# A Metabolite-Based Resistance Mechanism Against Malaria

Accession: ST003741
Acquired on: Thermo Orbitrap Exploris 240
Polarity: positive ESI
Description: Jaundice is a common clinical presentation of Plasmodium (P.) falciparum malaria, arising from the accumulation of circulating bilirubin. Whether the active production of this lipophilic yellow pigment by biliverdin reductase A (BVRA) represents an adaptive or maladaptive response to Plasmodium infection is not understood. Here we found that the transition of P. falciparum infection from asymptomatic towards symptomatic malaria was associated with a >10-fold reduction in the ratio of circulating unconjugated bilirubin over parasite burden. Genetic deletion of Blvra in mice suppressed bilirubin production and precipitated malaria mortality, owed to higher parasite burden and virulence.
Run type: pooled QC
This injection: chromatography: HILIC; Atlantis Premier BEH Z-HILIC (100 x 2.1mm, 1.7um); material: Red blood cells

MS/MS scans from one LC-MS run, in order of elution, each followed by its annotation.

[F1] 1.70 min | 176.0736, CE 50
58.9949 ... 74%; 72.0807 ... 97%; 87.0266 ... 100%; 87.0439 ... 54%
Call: Fragment formulas: 87.0439 C4H7O2+, 87.0266 C4H7S+, 72.0807 C4H10N+, 58.9949 C2H3S+. Likely formula C7H13NO2S ([M+H]+, ion C7H14NO2S+). Class: Carboxylic acids and derivatives. Confidence 0.98.
Candidates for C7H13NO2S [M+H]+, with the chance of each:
2,5,5-trimethylthiazolidine-4-carboxylic acid, CC1NC(C(=O)O)C(C)(C)S1: 0.06
5,6-dimethylthiomorpholine-3-carboxylic acid, CC1NC(C(=O)O)CSC1C: 0.05
2-propyl-1,3-thiazolidine-4-carboxylic acid, CCCC1NC(C(=O)O)CS1: 0.05
none of these: 0.84

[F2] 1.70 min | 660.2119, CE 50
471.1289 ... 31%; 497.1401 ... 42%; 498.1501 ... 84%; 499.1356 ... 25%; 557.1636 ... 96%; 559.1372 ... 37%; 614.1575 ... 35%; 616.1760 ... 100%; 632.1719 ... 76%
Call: No confident match or formula.

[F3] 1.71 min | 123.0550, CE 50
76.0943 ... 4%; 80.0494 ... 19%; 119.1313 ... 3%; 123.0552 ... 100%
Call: Likely formula C6H6N2O ([M+H]+, ion C6H7N2O+). Confidence 0.91.
Candidates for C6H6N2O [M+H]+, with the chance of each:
Nicotinamide, NC(=O)c1cccnc1: 0.43
Isonicotinamide, NC(=O)c1ccncc1: 0.09
4H-pyrrolo[1,2-e][1,2,5]oxadiazine, C1=NOc2cccn2C1: 0.04
none of these: 0.44

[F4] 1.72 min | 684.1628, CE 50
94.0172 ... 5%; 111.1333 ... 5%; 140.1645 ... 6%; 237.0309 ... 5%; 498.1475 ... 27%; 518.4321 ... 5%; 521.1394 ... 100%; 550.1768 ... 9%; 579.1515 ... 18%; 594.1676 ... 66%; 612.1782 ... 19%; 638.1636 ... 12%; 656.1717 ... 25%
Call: Not annotated.

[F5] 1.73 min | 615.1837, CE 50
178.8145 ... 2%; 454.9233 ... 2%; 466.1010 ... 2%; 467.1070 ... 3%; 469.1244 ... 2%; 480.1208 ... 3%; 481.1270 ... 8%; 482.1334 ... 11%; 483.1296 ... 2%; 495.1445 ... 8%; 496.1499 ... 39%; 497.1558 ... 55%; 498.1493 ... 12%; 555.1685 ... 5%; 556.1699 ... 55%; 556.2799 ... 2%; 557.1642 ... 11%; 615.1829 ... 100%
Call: Not annotated.

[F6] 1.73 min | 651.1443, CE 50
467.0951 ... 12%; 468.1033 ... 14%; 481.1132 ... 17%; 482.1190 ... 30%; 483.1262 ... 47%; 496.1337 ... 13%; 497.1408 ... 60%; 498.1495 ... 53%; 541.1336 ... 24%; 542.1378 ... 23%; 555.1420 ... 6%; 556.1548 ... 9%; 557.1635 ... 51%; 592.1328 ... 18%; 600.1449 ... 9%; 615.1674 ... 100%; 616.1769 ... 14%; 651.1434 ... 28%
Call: Not annotated.

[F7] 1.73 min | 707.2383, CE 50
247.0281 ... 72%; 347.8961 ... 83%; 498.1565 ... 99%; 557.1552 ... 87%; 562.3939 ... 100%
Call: Not annotated.

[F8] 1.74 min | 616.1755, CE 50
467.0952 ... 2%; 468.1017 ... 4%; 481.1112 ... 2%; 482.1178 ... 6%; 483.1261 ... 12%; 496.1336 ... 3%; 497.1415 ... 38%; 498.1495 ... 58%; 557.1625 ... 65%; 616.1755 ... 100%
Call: Unassigned.

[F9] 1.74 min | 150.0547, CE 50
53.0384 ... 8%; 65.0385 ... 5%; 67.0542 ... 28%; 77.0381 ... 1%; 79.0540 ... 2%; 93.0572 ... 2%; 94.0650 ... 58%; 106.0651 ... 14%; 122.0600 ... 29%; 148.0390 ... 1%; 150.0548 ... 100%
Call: The ion is C8H8NO2+. Class: Pyridines and derivatives. Confidence 1.00.

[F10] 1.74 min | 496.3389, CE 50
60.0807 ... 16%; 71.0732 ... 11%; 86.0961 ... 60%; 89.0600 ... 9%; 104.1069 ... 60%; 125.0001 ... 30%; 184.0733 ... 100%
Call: Fragments: 184.0733 C5H15NO4P+, 86.0961 C5H12N+. lysophosphatidylcholine; LPC 16:0; C24H50NO7P; [M+H]+.

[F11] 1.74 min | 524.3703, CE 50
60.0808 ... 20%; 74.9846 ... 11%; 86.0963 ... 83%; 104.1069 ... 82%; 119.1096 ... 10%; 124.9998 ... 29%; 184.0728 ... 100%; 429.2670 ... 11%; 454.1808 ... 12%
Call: Fragments: 184.0728 C5H15NO4P+, 86.0963 C5H12N+. Fragments are those of a lysophosphatidylcholine. Mass fits LPC 18:0, C26H54NO7P, as [M+H]+.

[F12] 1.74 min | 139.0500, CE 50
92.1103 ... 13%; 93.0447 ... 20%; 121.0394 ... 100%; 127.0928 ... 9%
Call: Fragments: 121.0394 C6H5N2O+, 93.0447 C5H5N2+. Likely formula C6H6N2O2 ([M+H]+, ion C6H7N2O2+). Confidence 0.91.
Candidates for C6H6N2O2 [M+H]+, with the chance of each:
Urocanic acid, O=C(O)C=Cc1cnc[nH]1: 0.43
2-aminonicotinic acid, Nc1ncccc1C(=O)O: 0.05
Nicoxamat, O=C(NO)c1cccnc1: 0.05
none of these: 0.47

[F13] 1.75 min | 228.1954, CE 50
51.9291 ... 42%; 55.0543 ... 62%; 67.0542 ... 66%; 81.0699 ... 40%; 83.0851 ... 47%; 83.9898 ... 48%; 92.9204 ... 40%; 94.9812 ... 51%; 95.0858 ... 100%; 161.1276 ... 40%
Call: Fragments: 95.0858 C7H11+, 83.0851 C6H11+, 81.0699 C6H9+, 67.0542 C5H7+, 55.0543 C4H7+. The ion is C13H26NO2+. Confidence 1.00.

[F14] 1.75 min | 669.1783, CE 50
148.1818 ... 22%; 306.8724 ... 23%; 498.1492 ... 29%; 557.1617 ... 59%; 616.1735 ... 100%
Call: Not annotated.

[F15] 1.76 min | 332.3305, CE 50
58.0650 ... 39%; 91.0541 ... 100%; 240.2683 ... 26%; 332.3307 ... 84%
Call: Fragments: 240.2683 C16H34N+, 91.0541 C7H7+, 58.0650 C3H8N+. The ion is C23H42N+. Class: Benzene and substituted derivatives. Confidence 1.00.

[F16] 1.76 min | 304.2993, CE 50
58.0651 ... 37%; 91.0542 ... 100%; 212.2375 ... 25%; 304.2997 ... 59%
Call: Main product ions: 212.2375 C14H30N+, 91.0542 C7H7+, 58.0651 C3H8N+. [M]+ of C21H38N: Benzododecinium, CCCCCCCCCCCC[N+](C)(C)Cc1ccccc1, or an isomer much like it. Class: Benzene and substituted derivatives. Confidence 0.97.
Candidates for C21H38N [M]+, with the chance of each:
Benzododecinium, CCCCCCCCCCCC[N+](C)(C)Cc1ccccc1: 0.97
none of these: 0.03

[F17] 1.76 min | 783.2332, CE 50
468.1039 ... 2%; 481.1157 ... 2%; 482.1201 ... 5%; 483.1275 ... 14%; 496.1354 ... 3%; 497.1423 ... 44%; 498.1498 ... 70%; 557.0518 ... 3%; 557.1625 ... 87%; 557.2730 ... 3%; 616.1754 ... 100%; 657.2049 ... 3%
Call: No confident match or formula.

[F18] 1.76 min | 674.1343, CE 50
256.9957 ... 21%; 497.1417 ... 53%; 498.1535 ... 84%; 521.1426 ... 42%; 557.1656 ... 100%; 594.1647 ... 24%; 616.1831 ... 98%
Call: Unassigned.

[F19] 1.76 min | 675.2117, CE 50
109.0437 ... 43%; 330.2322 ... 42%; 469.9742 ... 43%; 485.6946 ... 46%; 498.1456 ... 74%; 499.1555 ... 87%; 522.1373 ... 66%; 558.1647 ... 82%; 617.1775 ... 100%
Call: Unknown.

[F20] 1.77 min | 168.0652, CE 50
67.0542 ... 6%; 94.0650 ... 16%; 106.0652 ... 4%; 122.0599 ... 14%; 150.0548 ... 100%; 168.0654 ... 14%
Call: Likely formula C8H9NO3 ([M+H]+, ion C8H10NO3+). Class: Pyridines and derivatives. Confidence 1.00.
Candidates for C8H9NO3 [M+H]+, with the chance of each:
Pyridoxal, Cc1ncc(CO)c(C=O)c1O: 0.15
none of these: 0.85
